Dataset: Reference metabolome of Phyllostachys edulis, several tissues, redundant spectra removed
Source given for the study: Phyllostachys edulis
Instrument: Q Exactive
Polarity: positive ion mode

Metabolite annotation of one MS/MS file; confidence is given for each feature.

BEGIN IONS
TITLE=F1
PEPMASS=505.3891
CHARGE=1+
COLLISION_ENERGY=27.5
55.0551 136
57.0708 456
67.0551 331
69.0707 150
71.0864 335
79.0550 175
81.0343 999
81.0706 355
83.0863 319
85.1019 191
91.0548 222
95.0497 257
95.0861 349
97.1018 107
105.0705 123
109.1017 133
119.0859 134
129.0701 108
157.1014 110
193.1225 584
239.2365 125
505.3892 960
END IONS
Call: Composition C31H53O5+; not identified further.
Annotated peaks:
  m/z 55.0551 C4H7+
  m/z 57.0708 C4H9+
  m/z 67.0551 C5H7+
  m/z 69.0707 C5H9+
  m/z 71.0864 C5H11+
  m/z 79.0550 C6H7+
  m/z 81.0343 C5H5O+
  m/z 81.0706 C6H9+
  m/z 83.0863 C6H11+
  m/z 85.1019 C6H13+
  m/z 91.0548 C7H7+
  m/z 95.0497 C6H7O+
  m/z 95.0861 C7H11+
  m/z 97.1018 C7H13+
  m/z 105.0705 C8H9+
  m/z 109.1017 C8H13+
  m/z 119.0859 C9H11+
  m/z 129.0701 C10H9+
  m/z 157.1014 C12H13+
  m/z 193.1225 C12H17O2+
  m/z 239.2365 C16H31O+
  m/z 505.3892 C31H53O5+ (precursor)

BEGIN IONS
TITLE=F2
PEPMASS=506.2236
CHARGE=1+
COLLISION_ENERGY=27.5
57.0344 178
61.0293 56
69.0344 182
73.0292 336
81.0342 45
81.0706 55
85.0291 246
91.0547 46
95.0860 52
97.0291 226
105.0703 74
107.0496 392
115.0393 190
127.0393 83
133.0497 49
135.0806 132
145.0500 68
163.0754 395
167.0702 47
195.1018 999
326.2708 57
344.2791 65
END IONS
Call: Likely formula C22H32O12 ([M+NH4]+, ion C22H36NO12+). Likely class: Organooxygen compounds.
Annotated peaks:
  m/z 57.0344 C3H5O+
  m/z 61.0293 C2H5O2+
  m/z 69.0344 C4H5O+
  m/z 73.0292 C3H5O2+
  m/z 81.0342 C5H5O+
  m/z 81.0706 C6H9+
  m/z 85.0291 C4H5O2+
  m/z 91.0547 C7H7+
  m/z 95.0860 C7H11+
  m/z 97.0291 C5H5O2+
  m/z 105.0703 C8H9+
  m/z 107.0496 C7H7O+
  m/z 115.0393 C5H7O3+
  m/z 127.0393 C6H7O3+
  m/z 133.0497 C5H9O4+
  m/z 135.0806 C9H11O+
  m/z 145.0500 C6H9O4+
  m/z 163.0754 C10H11O2+
  m/z 167.0702 C9H11O3+
  m/z 195.1018 C11H15O3+
Possible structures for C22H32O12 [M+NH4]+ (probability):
  C=CCc1cc(OC)c(OC2OC(COC3OCC(O)C(O)C3O)C(O)C(O)C2O)c(OC)c1 (in silico): 0.12
  something else: 0.88

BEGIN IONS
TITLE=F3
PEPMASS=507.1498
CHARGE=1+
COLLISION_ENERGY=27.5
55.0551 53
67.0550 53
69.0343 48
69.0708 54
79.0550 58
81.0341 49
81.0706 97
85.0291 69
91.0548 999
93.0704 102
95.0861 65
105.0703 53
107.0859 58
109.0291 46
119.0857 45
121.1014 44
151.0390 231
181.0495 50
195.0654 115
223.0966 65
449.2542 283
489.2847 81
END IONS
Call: Likely formula C24H26O12 ([M+H]+, ion C24H27O12+).
Annotated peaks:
  m/z 55.0551 C4H7+
  m/z 67.0550 C5H7+
  m/z 69.0343 C4H5O+
  m/z 69.0708 C5H9+
  m/z 79.0550 C6H7+
  m/z 81.0341 C5H5O+
  m/z 81.0706 C6H9+
  m/z 85.0291 C4H5O2+
  m/z 91.0548 C7H7+
  m/z 93.0704 C7H9+
  m/z 95.0861 C7H11+
  m/z 105.0703 C8H9+
  m/z 107.0859 C8H11+
  m/z 109.0291 C6H5O2+
  m/z 119.0857 C9H11+
  m/z 121.1014 C9H13+
  m/z 151.0390 C8H7O3+
  m/z 181.0495 C9H9O4+
  m/z 195.0654 C10H11O4+
  m/z 223.0966 C12H15O4+

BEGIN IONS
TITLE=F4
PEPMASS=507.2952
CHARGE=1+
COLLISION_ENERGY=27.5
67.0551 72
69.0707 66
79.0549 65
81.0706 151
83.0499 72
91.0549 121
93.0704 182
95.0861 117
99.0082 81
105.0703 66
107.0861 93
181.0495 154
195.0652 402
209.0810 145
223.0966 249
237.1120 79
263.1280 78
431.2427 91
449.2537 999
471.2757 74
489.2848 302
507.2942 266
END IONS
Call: Best ion formula, uncertain: C28H43O8+.
Annotated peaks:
  m/z 67.0551 C5H7+
  m/z 69.0707 C5H9+
  m/z 79.0549 C6H7+
  m/z 81.0706 C6H9+
  m/z 83.0499 C5H7O+
  m/z 91.0549 C7H7+
  m/z 93.0704 C7H9+
  m/z 95.0861 C7H11+
  m/z 99.0082 C4H3O3+
  m/z 105.0703 C8H9+
  m/z 107.0861 C8H11+
  m/z 181.0495 C9H9O4+
  m/z 195.0652 C10H11O4+
  m/z 209.0810 C11H13O4+
  m/z 223.0966 C12H15O4+
  m/z 237.1120 C13H17O4+
  m/z 263.1280 C15H19O4+
  m/z 431.2427 C25H35O6+ (loss of C3H8O2)
  m/z 449.2537 C25H37O7+ (loss of C3H6O)
  m/z 471.2757 C28H39O6+ (loss of 2 H2O)
  m/z 489.2848 C28H41O7+ (loss of H2O)
  m/z 507.2942 C28H43O8+ (precursor)

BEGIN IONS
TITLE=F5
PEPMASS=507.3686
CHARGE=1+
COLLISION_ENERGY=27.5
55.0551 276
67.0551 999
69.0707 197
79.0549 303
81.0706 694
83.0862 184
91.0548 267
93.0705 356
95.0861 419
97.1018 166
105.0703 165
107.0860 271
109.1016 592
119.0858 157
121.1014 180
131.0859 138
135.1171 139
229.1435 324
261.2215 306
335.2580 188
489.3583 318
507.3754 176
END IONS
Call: Composition C30H51O6+; not identified further.
Annotated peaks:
  m/z 55.0551 C4H7+
  m/z 67.0551 C5H7+
  m/z 69.0707 C5H9+
  m/z 79.0549 C6H7+
  m/z 81.0706 C6H9+
  m/z 83.0862 C6H11+
  m/z 91.0548 C7H7+
  m/z 93.0705 C7H9+
  m/z 95.0861 C7H11+
  m/z 97.1018 C7H13+
  m/z 105.0703 C8H9+
  m/z 107.0860 C8H11+
  m/z 109.1016 C8H13+
  m/z 119.0858 C9H11+
  m/z 121.1014 C9H13+
  m/z 131.0859 C10H11+
  m/z 135.1171 C10H15+
  m/z 229.1435 C12H21O4+
  m/z 261.2215 C18H29O+
  m/z 335.2580 C21H35O3+
  m/z 489.3583 C30H49O5+ (loss of H2O)

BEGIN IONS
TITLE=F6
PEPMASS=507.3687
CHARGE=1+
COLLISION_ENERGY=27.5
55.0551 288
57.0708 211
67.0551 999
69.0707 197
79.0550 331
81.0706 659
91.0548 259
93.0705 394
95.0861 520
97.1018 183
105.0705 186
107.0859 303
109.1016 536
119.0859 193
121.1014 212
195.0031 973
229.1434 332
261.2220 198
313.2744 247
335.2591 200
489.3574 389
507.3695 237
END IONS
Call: Composition C30H51O6+; not identified further.
Annotated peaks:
  m/z 55.0551 C4H7+
  m/z 57.0708 C4H9+
  m/z 67.0551 C5H7+
  m/z 69.0707 C5H9+
  m/z 79.0550 C6H7+
  m/z 81.0706 C6H9+
  m/z 91.0548 C7H7+
  m/z 93.0705 C7H9+
  m/z 95.0861 C7H11+
  m/z 97.1018 C7H13+
  m/z 105.0705 C8H9+
  m/z 107.0859 C8H11+
  m/z 109.1016 C8H13+
  m/z 119.0859 C9H11+
  m/z 121.1014 C9H13+
  m/z 229.1434 C12H21O4+
  m/z 261.2220 C18H29O+
  m/z 313.2744 C19H37O3+
  m/z 335.2591 C21H35O3+
  m/z 489.3574 C30H49O5+ (loss of H2O)
  m/z 507.3695 C30H51O6+ (precursor)

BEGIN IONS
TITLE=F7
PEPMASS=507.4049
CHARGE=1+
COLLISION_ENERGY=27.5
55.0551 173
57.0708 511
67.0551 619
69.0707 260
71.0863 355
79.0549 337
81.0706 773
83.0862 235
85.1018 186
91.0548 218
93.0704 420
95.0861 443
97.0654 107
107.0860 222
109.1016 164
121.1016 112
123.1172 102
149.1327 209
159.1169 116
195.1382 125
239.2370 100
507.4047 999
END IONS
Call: Best ion formula, uncertain: C31H55O5+.
Annotated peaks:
  m/z 55.0551 C4H7+
  m/z 57.0708 C4H9+
  m/z 67.0551 C5H7+
  m/z 69.0707 C5H9+
  m/z 71.0863 C5H11+
  m/z 79.0549 C6H7+
  m/z 81.0706 C6H9+
  m/z 83.0862 C6H11+
  m/z 85.1018 C6H13+
  m/z 91.0548 C7H7+
  m/z 93.0704 C7H9+
  m/z 95.0861 C7H11+
  m/z 97.0654 C6H9O+
  m/z 107.0860 C8H11+
  m/z 109.1016 C8H13+
  m/z 121.1016 C9H13+
  m/z 123.1172 C9H15+
  m/z 149.1327 C11H17+
  m/z 159.1169 C12H15+
  m/z 195.1382 C12H19O2+
  m/z 239.2370 C16H31O+
  m/z 507.4047 C31H55O5+ (precursor)

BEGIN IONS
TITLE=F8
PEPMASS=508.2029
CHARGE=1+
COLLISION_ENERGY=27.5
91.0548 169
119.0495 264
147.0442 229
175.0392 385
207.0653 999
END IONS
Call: Likely formula C21H30O13 ([M+NH4]+, ion C21H34NO13+).
Annotated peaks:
  m/z 91.0548 C7H7+
  m/z 119.0495 C8H7O+
  m/z 147.0442 C9H7O2+
  m/z 175.0392 C10H7O3+
  m/z 207.0653 C11H11O4+
Possible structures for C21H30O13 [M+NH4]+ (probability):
  COc1cc(C=CC(=O)OCC2OC(OCC(O)C(O)CO)C(O)C(O)C2O)cc(OC)c1O (in silico): 0.23
  something else: 0.77

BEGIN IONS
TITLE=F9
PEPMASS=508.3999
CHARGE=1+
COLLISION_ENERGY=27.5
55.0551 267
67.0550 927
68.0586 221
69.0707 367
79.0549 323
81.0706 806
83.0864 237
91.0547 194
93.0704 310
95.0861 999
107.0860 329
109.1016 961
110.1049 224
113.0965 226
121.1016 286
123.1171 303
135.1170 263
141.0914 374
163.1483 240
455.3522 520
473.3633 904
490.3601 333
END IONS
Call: Likely formula C30H50O5 ([M+NH4]+, ion C30H54NO5+).
Annotated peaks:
  m/z 55.0551 C4H7+
  m/z 67.0550 C5H7+
  m/z 69.0707 C5H9+
  m/z 79.0549 C6H7+
  m/z 81.0706 C6H9+
  m/z 83.0864 C6H11+
  m/z 91.0547 C7H7+
  m/z 93.0704 C7H9+
  m/z 95.0861 C7H11+
  m/z 107.0860 C8H11+
  m/z 109.1016 C8H13+
  m/z 113.0965 C7H13O+
  m/z 121.1016 C9H13+
  m/z 123.1171 C9H15+
  m/z 135.1170 C10H15+
  m/z 141.0914 C8H13O2+
  m/z 163.1483 C12H19+
  m/z 455.3522 C30H47O3+ (loss of 2 H2O + NH3)
  m/z 473.3633 C30H49O4+ (loss of H2O + NH3)

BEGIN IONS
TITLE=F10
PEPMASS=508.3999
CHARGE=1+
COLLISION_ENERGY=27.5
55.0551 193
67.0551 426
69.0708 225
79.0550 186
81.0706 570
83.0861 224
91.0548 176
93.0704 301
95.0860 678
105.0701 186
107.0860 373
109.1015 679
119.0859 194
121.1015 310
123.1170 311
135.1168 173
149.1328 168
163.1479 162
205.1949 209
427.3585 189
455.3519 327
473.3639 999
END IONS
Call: Likely formula C30H50O5 ([M+NH4]+, ion C30H54NO5+). Likely class: Prenol lipids.
Annotated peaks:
  m/z 55.0551 C4H7+
  m/z 67.0551 C5H7+
  m/z 69.0708 C5H9+
  m/z 79.0550 C6H7+
  m/z 81.0706 C6H9+
  m/z 83.0861 C6H11+
  m/z 91.0548 C7H7+
  m/z 93.0704 C7H9+
  m/z 95.0860 C7H11+
  m/z 105.0701 C8H9+
  m/z 107.0860 C8H11+
  m/z 109.1015 C8H13+
  m/z 119.0859 C9H11+
  m/z 121.1015 C9H13+
  m/z 123.1170 C9H15+
  m/z 135.1168 C10H15+
  m/z 149.1328 C11H17+
  m/z 163.1479 C12H19+
  m/z 205.1949 C15H25+
  m/z 427.3585 C29H47O2+ (loss of CH7NO3)
  m/z 455.3519 C30H47O3+ (loss of 2 H2O + NH3)
  m/z 473.3639 C30H49O4+ (loss of H2O + NH3)

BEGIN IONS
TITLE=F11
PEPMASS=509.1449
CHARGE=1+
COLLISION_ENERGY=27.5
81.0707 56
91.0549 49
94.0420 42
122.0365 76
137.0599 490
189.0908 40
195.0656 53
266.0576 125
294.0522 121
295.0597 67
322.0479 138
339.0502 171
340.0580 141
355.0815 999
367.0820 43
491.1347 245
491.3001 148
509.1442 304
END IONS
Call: Composition C27H25O10+; not identified further.
Annotated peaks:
  m/z 81.0707 C6H9+
  m/z 91.0549 C7H7+
  m/z 137.0599 C8H9O2+
  m/z 189.0908 C12H13O2+
  m/z 195.0656 C10H11O4+
  m/z 266.0576 C16H10O4+•
  m/z 294.0522 C17H10O5+•
  m/z 322.0479 C18H10O6+•
  m/z 339.0502 C18H11O7+
  m/z 340.0580 C18H12O7+•
  m/z 355.0815 C19H15O7+
  m/z 367.0820 C20H15O7+
  m/z 491.1347 C27H23O9+ (loss of H2O)
  m/z 509.1442 C27H25O10+ (precursor)

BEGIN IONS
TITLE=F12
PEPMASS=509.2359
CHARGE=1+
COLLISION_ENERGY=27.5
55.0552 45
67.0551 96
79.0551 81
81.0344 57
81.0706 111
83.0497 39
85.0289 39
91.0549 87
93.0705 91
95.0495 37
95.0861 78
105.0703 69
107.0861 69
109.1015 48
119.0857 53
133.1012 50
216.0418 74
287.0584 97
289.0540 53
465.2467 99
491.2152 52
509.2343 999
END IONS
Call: Likely formula C24H38O10 ([M+Na]+, ion C24H38NaO10+).
Annotated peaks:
  m/z 55.0552 C4H7+
  m/z 67.0551 C5H7+
  m/z 79.0551 C6H7+
  m/z 81.0344 C5H5O+
  m/z 81.0706 C6H9+
  m/z 83.0497 C5H7O+
  m/z 85.0289 C4H5O2+
  m/z 91.0549 C7H7+
  m/z 93.0705 C7H9+
  m/z 95.0495 C6H7O+
  m/z 95.0861 C7H11+
  m/z 105.0703 C8H9+
  m/z 107.0861 C8H11+
  m/z 109.1015 C8H13+
  m/z 119.0857 C9H11+
  m/z 133.1012 C10H13+
  m/z 216.0418 C12H8O4+•
  m/z 289.0540 C9H14NaO9+
  m/z 465.2467 C23H38NaO8+ (loss of CO2)
  m/z 509.2343 C24H38NaO10+ (precursor)

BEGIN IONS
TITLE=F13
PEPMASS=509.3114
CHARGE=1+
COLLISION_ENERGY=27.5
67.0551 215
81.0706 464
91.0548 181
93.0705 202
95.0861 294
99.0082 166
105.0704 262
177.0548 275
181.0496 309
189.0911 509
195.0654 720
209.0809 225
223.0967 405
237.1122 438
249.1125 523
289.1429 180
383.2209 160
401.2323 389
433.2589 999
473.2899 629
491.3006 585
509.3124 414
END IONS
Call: Composition C28H45O8+; not identified further.
Annotated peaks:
  m/z 67.0551 C5H7+
  m/z 81.0706 C6H9+
  m/z 91.0548 C7H7+
  m/z 93.0705 C7H9+
  m/z 95.0861 C7H11+
  m/z 99.0082 C4H3O3+
  m/z 105.0704 C8H9+
  m/z 177.0548 C10H9O3+
  m/z 181.0496 C9H9O4+
  m/z 189.0911 C12H13O2+
  m/z 195.0654 C10H11O4+
  m/z 209.0809 C11H13O4+
  m/z 223.0967 C12H15O4+
  m/z 237.1122 C13H17O4+
  m/z 249.1125 C14H17O4+
  m/z 433.2589 C25H37O6+ (loss of C3H8O2)
  m/z 473.2899 C28H41O6+ (loss of 2 H2O)
  m/z 491.3006 C28H43O7+ (loss of H2O)
  m/z 509.3124 C28H45O8+ (precursor)

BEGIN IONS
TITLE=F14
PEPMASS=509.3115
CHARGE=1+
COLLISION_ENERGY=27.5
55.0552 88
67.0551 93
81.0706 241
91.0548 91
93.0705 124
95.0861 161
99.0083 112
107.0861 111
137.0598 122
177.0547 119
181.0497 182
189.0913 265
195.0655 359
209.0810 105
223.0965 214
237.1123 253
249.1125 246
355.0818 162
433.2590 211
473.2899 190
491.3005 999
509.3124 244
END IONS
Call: Best ion formula, uncertain: C28H45O8+.
Annotated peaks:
  m/z 55.0552 C4H7+
  m/z 67.0551 C5H7+
  m/z 81.0706 C6H9+
  m/z 91.0548 C7H7+
  m/z 93.0705 C7H9+
  m/z 95.0861 C7H11+
  m/z 99.0083 C4H3O3+
  m/z 107.0861 C8H11+
  m/z 137.0598 C8H9O2+
  m/z 177.0547 C10H9O3+
  m/z 181.0497 C9H9O4+
  m/z 189.0913 C12H13O2+
  m/z 195.0655 C10H11O4+
  m/z 209.0810 C11H13O4+
  m/z 223.0965 C12H15O4+
  m/z 237.1123 C13H17O4+
  m/z 249.1125 C14H17O4+
  m/z 433.2590 C25H37O6+ (loss of C3H8O2)
  m/z 473.2899 C28H41O6+ (loss of 2 H2O)
  m/z 491.3005 C28H43O7+ (loss of H2O)
  m/z 509.3124 C28H45O8+ (precursor)

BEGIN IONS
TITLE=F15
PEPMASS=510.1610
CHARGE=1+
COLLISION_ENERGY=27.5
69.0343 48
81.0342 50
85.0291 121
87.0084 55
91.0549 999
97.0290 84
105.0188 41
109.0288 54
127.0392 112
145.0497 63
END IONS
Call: Likely formula C23H24O12 ([M+NH4]+, ion C23H28NO12+).
Annotated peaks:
  m/z 69.0343 C4H5O+
  m/z 81.0342 C5H5O+
  m/z 85.0291 C4H5O2+
  m/z 87.0084 C3H3O3+
  m/z 91.0549 C7H7+
  m/z 97.0290 C5H5O2+
  m/z 105.0188 C3H5O4+
  m/z 109.0288 C6H5O2+
  m/z 127.0392 C6H7O3+
  m/z 145.0497 C6H9O4+

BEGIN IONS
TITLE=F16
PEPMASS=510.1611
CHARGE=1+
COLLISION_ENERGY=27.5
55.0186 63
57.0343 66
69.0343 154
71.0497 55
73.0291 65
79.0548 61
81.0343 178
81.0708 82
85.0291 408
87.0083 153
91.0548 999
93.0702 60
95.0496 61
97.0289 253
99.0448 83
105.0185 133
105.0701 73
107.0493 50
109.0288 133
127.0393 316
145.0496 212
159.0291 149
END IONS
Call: Likely formula C23H24O12 ([M+NH4]+, ion C23H28NO12+).
Annotated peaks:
  m/z 55.0186 C3H3O+
  m/z 57.0343 C3H5O+
  m/z 69.0343 C4H5O+
  m/z 71.0497 C4H7O+
  m/z 73.0291 C3H5O2+
  m/z 79.0548 C6H7+
  m/z 81.0343 C5H5O+
  m/z 81.0708 C6H9+
  m/z 85.0291 C4H5O2+
  m/z 87.0083 C3H3O3+
  m/z 91.0548 C7H7+
  m/z 93.0702 C7H9+
  m/z 95.0496 C6H7O+
  m/z 97.0289 C5H5O2+
  m/z 99.0448 C5H7O2+
  m/z 105.0185 C3H5O4+
  m/z 105.0701 C8H9+
  m/z 107.0493 C7H7O+
  m/z 109.0288 C6H5O2+
  m/z 127.0393 C6H7O3+
  m/z 145.0496 C6H9O4+
  m/z 159.0291 C6H7O5+

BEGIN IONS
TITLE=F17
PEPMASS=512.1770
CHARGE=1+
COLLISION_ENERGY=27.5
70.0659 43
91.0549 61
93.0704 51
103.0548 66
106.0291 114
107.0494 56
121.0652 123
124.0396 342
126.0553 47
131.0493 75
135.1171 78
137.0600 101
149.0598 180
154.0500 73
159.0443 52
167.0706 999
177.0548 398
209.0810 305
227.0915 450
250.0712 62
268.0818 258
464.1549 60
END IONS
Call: Composition C23H30NO12+; not identified further.
Annotated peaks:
  m/z 70.0659 C4H8N+
  m/z 91.0549 C7H7+
  m/z 93.0704 C7H9+
  m/z 103.0548 C8H7+
  m/z 106.0291 C6H4NO+
  m/z 107.0494 C7H7O+
  m/z 121.0652 C8H9O+
  m/z 124.0396 C6H6NO2+
  m/z 126.0553 C6H8NO2+
  m/z 131.0493 C9H7O+
  m/z 135.1171 C10H15+
  m/z 137.0600 C8H9O2+
  m/z 149.0598 C9H9O2+
  m/z 154.0500 C7H8NO3+
  m/z 159.0443 C10H7O2+
  m/z 167.0706 C9H11O3+
  m/z 177.0548 C10H9O3+
  m/z 209.0810 C11H13O4+
  m/z 227.0915 C11H15O5+
  m/z 250.0712 C12H12NO5+
  m/z 268.0818 C12H14NO6+
  m/z 464.1549 C22H26NO10+ (loss of CH4O2)

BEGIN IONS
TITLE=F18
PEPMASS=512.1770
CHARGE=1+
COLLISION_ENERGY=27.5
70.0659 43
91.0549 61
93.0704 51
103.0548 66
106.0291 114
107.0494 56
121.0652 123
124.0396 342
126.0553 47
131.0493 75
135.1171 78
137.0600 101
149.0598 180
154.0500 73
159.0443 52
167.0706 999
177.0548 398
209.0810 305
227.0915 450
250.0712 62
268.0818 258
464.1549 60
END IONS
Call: Composition C23H30NO12+; not identified further.
Annotated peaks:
  m/z 70.0659 C4H8N+
  m/z 91.0549 C7H7+
  m/z 93.0704 C7H9+
  m/z 103.0548 C8H7+
  m/z 106.0291 C6H4NO+
  m/z 107.0494 C7H7O+
  m/z 121.0652 C8H9O+
  m/z 124.0396 C6H6NO2+
  m/z 126.0553 C6H8NO2+
  m/z 131.0493 C9H7O+
  m/z 135.1171 C10H15+
  m/z 137.0600 C8H9O2+
  m/z 149.0598 C9H9O2+
  m/z 154.0500 C7H8NO3+
  m/z 159.0443 C10H7O2+
  m/z 167.0706 C9H11O3+
  m/z 177.0548 C10H9O3+
  m/z 209.0810 C11H13O4+
  m/z 227.0915 C11H15O5+
  m/z 250.0712 C12H12NO5+
  m/z 268.0818 C12H14NO6+
  m/z 464.1549 C22H26NO10+ (loss of CH4O2)

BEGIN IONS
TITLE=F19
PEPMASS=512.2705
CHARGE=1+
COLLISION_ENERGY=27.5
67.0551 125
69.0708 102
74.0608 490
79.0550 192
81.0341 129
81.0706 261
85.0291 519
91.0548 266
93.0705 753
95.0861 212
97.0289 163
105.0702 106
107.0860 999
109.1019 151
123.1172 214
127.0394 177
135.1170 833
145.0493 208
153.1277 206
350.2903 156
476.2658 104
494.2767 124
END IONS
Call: Composition C22H42NO12+; not identified further.
Annotated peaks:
  m/z 67.0551 C5H7+
  m/z 69.0708 C5H9+
  m/z 79.0550 C6H7+
  m/z 81.0341 C5H5O+
  m/z 81.0706 C6H9+
  m/z 85.0291 C4H5O2+
  m/z 91.0548 C7H7+
  m/z 93.0705 C7H9+
  m/z 95.0861 C7H11+
  m/z 97.0289 C5H5O2+
  m/z 105.0702 C8H9+
  m/z 107.0860 C8H11+
  m/z 109.1019 C8H13+
  m/z 123.1172 C9H15+
  m/z 127.0394 C6H7O3+
  m/z 135.1170 C10H15+
  m/z 145.0493 C6H9O4+
  m/z 153.1277 C10H17O+
  m/z 350.2903 C18H40NO5+

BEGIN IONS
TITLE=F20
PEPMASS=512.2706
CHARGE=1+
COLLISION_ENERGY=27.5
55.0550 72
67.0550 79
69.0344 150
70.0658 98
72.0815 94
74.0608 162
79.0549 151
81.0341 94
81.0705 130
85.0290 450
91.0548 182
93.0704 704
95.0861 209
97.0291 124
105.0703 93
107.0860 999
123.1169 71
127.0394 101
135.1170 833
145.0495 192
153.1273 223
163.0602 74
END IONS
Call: Likely formula C22H38O12 ([M+NH4]+, ion C22H42NO12+).
Annotated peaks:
  m/z 55.0550 C4H7+
  m/z 67.0550 C5H7+
  m/z 69.0344 C4H5O+
  m/z 79.0549 C6H7+
  m/z 81.0341 C5H5O+
  m/z 81.0705 C6H9+
  m/z 85.0290 C4H5O2+
  m/z 91.0548 C7H7+
  m/z 93.0704 C7H9+
  m/z 95.0861 C7H11+
  m/z 97.0291 C5H5O2+
  m/z 105.0703 C8H9+
  m/z 107.0860 C8H11+
  m/z 123.1169 C9H15+
  m/z 127.0394 C6H7O3+
  m/z 135.1170 C10H15+
  m/z 145.0495 C6H9O4+
  m/z 153.1273 C10H17O+
  m/z 163.0602 C6H11O5+

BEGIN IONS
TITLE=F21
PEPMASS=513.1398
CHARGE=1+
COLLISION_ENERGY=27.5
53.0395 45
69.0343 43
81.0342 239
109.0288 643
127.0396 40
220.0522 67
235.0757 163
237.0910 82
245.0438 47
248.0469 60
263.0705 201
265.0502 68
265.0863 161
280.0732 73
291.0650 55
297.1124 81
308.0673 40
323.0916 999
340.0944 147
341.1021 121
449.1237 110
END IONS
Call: Best ion formula, uncertain: C26H25O11+.
Annotated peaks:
  m/z 53.0395 C4H5+
  m/z 69.0343 C4H5O+
  m/z 81.0342 C5H5O+
  m/z 109.0288 C6H5O2+
  m/z 127.0396 C6H7O3+
  m/z 235.0757 C16H11O2+
  m/z 237.0910 C16H13O2+
  m/z 263.0705 C17H11O3+
  m/z 265.0502 C16H9O4+
  m/z 265.0863 C17H13O3+
  m/z 291.0650 C18H11O4+
  m/z 297.1124 C18H17O4+
  m/z 323.0916 C19H15O5+
  m/z 340.0944 C19H16O6+•
  m/z 341.1021 C19H17O6+
  m/z 449.1237 C25H21O8+ (loss of CH2O2 + H2O)

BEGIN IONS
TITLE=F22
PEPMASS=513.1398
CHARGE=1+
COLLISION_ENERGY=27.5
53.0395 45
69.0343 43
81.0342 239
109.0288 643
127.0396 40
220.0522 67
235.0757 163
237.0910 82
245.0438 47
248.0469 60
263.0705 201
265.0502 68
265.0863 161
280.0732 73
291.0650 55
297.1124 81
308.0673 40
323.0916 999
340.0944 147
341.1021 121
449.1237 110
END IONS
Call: Best ion formula, uncertain: C26H25O11+.
Annotated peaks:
  m/z 53.0395 C4H5+
  m/z 69.0343 C4H5O+
  m/z 81.0342 C5H5O+
  m/z 109.0288 C6H5O2+
  m/z 127.0396 C6H7O3+
  m/z 235.0757 C16H11O2+
  m/z 237.0910 C16H13O2+
  m/z 263.0705 C17H11O3+
  m/z 265.0502 C16H9O4+
  m/z 265.0863 C17H13O3+
  m/z 291.0650 C18H11O4+
  m/z 297.1124 C18H17O4+
  m/z 323.0916 C19H15O5+
  m/z 340.0944 C19H16O6+•
  m/z 341.1021 C19H17O6+
  m/z 449.1237 C25H21O8+ (loss of CH2O2 + H2O)

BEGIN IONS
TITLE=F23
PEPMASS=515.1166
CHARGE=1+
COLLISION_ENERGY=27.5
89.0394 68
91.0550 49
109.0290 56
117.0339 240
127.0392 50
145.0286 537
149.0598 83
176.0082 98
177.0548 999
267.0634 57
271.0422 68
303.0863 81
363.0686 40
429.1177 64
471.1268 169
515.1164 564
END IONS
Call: Likely formula C23H24O12 ([M+Na]+, ion C23H24NaO12+).
Annotated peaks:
  m/z 89.0394 C7H5+
  m/z 91.0550 C7H7+
  m/z 109.0290 C6H5O2+
  m/z 117.0339 C8H5O+
  m/z 127.0392 C6H7O3+
  m/z 145.0286 C9H5O2+
  m/z 149.0598 C9H9O2+
  m/z 177.0548 C10H9O3+
  m/z 267.0634 C14H12NaO4+
  m/z 271.0422 C9H12NaO8+
  m/z 303.0863 C16H15O6+
  m/z 363.0686 C15H16NaO9+
  m/z 471.1268 C22H24NaO10+ (loss of CO2)
  m/z 515.1164 C23H24NaO12+ (precursor)

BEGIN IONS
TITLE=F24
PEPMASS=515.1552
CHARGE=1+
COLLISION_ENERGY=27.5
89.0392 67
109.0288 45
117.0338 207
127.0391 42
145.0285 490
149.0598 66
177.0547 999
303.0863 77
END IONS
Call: Best ion formula, uncertain: C26H27O11+. Likely class: Cinnamic acids and derivatives.
Annotated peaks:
  m/z 89.0392 C7H5+
  m/z 109.0288 C6H5O2+
  m/z 117.0338 C8H5O+
  m/z 127.0391 C6H7O3+
  m/z 145.0285 C9H5O2+
  m/z 149.0598 C9H9O2+
  m/z 177.0547 C10H9O3+
  m/z 303.0863 C16H15O6+

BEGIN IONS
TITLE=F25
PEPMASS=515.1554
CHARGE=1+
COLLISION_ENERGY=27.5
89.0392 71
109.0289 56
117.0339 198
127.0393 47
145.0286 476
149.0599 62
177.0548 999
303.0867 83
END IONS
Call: Best ion formula, uncertain: C26H27O11+.
Annotated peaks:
  m/z 89.0392 C7H5+
  m/z 109.0289 C6H5O2+
  m/z 117.0339 C8H5O+
  m/z 127.0393 C6H7O3+
  m/z 145.0286 C9H5O2+
  m/z 149.0599 C9H9O2+
  m/z 177.0548 C10H9O3+
  m/z 303.0867 C16H15O6+
